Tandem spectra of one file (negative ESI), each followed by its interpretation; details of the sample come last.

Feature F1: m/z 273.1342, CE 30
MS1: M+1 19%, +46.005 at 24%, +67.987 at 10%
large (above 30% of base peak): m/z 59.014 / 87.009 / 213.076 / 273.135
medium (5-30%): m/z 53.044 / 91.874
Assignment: Ion formula C13H21O6-; adduct and structure open. Estimated probability 0.91. Elutes at 5.8 min.
Annotated peaks: 59.014 = C2H3O2-; 87.009 = C3H3O3-; 213.076 = C10H13O5-; 273.135 = C13H21O6- precursor

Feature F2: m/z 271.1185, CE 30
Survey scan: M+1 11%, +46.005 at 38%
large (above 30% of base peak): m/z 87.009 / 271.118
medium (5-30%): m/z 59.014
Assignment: Ion formula C13H19O6-; adduct and structure open. Estimated probability 0.98. Elutes at 5.8 min.
Annotated peaks: 59.014 = C2H3O2-; 87.009 = C3H3O3-; 271.118 = C13H19O6- precursor

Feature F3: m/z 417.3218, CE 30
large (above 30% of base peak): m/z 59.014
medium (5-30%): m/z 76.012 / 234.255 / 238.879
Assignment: Ion formula C23H45O6-; adduct and structure open. Estimated probability 0.93. Elutes at 5.8 min.
Annotated peaks: 59.014 = C2H3O2-

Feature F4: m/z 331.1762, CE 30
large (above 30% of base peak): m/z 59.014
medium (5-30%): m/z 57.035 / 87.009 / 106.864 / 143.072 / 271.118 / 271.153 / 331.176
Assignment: Ion formula C16H27O7-; adduct and structure open. Estimated probability 0.98. Elutes at 5.8 min.
Annotated peaks: 57.035 = C3H5O-; 59.014 = C2H3O2-; 87.009 = C3H3O3-; 271.118 = C13H19O6-; 331.176 = C16H27O7- precursor

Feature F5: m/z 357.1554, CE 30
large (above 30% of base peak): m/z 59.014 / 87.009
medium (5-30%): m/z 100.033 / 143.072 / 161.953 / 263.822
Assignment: Ion formula C17H25O8-; adduct and structure open. Estimated probability 0.96. Elutes at 5.8 min.
Annotated peaks: 59.014 = C2H3O2-; 87.009 = C3H3O3-; 143.072 = C7H11O3-

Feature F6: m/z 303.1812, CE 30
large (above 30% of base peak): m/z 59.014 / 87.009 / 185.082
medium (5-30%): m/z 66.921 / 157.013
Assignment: Ion formula C15H27O6-; adduct and structure open. Estimated probability 0.97. Elutes at 5.8 min.
Annotated peaks: 59.014 = C2H3O2-; 87.009 = C3H3O3-; 185.082 = C9H13O4-

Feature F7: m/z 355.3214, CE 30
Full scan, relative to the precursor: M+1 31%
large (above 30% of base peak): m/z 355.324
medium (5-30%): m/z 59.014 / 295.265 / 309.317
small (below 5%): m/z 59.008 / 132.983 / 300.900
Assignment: Ion formula C22H43O3-; adduct and structure open. Class: Fatty Acyls. Estimated probability 0.99. Elutes at 5.8 min.
Annotated peaks: 59.014 = C2H3O2-; 295.265 = C19H35O2-; 309.317 = C21H41O-; 355.324 = C22H43O3- precursor

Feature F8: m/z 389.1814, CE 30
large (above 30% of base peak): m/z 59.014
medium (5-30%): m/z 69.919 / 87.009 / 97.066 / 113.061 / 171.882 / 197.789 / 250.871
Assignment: Ion formula C18H29O9-; adduct and structure open. Estimated probability 0.98. Elutes at 5.8 min.
Annotated peaks: 59.014 = C2H3O2-; 87.009 = C3H3O3-; 97.066 = C6H9O-; 113.061 = C6H9O2-

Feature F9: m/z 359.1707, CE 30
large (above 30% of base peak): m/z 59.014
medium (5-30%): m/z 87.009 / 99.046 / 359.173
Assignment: Ion formula C17H27O8-; adduct and structure open. Estimated probability 0.97. Elutes at 5.8 min.
Annotated peaks: 59.014 = C2H3O2-; 87.009 = C3H3O3-; 99.046 = C5H7O2-; 359.173 = C17H27O8- precursor

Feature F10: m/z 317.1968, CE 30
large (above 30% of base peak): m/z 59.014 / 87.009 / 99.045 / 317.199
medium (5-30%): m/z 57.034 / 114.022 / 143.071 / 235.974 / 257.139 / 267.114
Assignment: Ion formula C16H29O6-; adduct and structure open. Estimated probability 0.98. Elutes at 5.8 min.
Annotated peaks: 57.034 = C3H5O-; 59.014 = C2H3O2-; 87.009 = C3H3O3-; 99.045 = C5H7O2-; 143.071 = C7H11O3-; 257.139 = C13H21O5-; 317.199 = C16H29O6- precursor

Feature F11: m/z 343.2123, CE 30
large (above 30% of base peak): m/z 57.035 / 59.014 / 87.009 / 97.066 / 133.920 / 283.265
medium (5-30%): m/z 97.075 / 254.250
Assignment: Ion formula C18H31O6-; adduct and structure open. Estimated probability 0.98. Elutes at 5.8 min.
Annotated peaks: 57.035 = C3H5O-; 59.014 = C2H3O2-; 87.009 = C3H3O3-; 97.066 = C6H9O-

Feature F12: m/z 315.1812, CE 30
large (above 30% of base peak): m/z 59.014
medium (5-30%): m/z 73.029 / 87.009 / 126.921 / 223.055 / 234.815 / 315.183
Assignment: Ion formula C16H27O6-; adduct and structure open. Estimated probability 0.99. Elutes at 5.8 min.
Annotated peaks: 59.014 = C2H3O2-; 73.029 = C3H5O2-; 87.009 = C3H3O3-; 315.183 = C16H27O6- precursor

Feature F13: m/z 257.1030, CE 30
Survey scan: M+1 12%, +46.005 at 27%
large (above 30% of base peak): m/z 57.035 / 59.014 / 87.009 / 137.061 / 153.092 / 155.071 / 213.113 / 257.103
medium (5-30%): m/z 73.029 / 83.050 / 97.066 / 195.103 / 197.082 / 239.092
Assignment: Ion formula C12H17O6-; adduct and structure open. Estimated probability 0.99. Elutes at 5.8 min.
Annotated peaks: 57.035 = C3H5O-; 59.014 = C2H3O2-; 73.029 = C3H5O2-; 83.050 = C5H7O-; 87.009 = C3H3O3-; 97.066 = C6H9O-; 137.061 = C8H9O2-; 153.092 = C9H13O2-; 155.071 = C8H11O3-; 195.103 = C11H15O3-; 197.082 = C10H13O4-; 213.113 = C11H17O4-; 239.092 = C12H15O5-; 257.103 = C12H17O6- precursor

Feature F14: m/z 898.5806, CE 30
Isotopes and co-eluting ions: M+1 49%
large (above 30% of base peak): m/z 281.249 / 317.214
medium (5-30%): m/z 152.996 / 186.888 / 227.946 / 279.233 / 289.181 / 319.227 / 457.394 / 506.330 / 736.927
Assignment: No annotation. Elutes at 5.8 min.

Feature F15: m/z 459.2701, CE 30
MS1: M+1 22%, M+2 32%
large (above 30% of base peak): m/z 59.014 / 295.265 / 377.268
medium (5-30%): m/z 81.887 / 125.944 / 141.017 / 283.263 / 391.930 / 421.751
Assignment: Not annotated. Elutes at 5.8 min.

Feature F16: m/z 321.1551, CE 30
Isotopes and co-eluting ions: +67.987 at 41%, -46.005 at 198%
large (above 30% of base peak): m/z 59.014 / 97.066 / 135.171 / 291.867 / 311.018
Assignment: Ion formula C14H25O8-; adduct and structure open. Estimated probability 0.90. Elutes at 5.8 min.
Annotated peaks: 59.014 = C2H3O2-; 97.066 = C6H9O-

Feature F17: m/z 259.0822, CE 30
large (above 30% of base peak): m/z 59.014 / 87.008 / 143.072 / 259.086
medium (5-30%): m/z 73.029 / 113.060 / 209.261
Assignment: Ion formula C11H15O7-; adduct and structure open. Estimated probability 0.99. Elutes at 5.8 min.
Annotated peaks: 59.014 = C2H3O2-; 73.029 = C3H5O2-; 87.008 = C3H3O3-; 113.060 = C6H9O2-; 143.072 = C7H11O3-

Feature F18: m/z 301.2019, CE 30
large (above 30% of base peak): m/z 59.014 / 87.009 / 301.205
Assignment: Ion formula C16H29O5-; adduct and structure open. Estimated probability 0.93. Elutes at 5.8 min.
Annotated peaks: 59.014 = C2H3O2-; 87.009 = C3H3O3-; 301.205 = C16H29O5- precursor

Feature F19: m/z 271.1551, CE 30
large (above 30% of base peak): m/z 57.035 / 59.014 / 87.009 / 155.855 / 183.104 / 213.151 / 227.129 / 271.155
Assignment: Ion formula C14H23O5-; adduct and structure open. Estimated probability 0.97. Elutes at 5.8 min.
Annotated peaks: 57.035 = C3H5O-; 59.014 = C2H3O2-; 87.009 = C3H3O3-; 227.129 = C12H19O4-; 271.155 = C14H23O5- precursor

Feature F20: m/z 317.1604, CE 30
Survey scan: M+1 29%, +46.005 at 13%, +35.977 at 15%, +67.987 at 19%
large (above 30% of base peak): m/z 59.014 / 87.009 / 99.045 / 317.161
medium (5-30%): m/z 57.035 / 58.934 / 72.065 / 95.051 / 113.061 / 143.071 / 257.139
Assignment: Ion formula C15H25O7-; adduct and structure open. Estimated probability 0.92. Elutes at 5.8 min.
Annotated peaks: 57.035 = C3H5O-; 59.014 = C2H3O2-; 87.009 = C3H3O3-; 95.051 = C6H7O-; 99.045 = C5H7O2-; 113.061 = C6H9O2-; 143.071 = C7H11O3-; 257.139 = C13H21O5-; 317.161 = C15H25O7- precursor

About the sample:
Source: Caenorhabditis elegans
Acquired on: Thermo Orbitrap ID-X Tribrid
Preparation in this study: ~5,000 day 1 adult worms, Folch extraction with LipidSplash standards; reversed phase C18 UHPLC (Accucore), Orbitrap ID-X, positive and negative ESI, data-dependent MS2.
Sample: genotype: osm-8(dr170) ptr-23(dr180) double mutant; time: day 1 adult; material: whole worms (day 1 adults); method: negative mode lipidomics, C18; medium: NGM plates with OP50, 51 mM NaCl
Title: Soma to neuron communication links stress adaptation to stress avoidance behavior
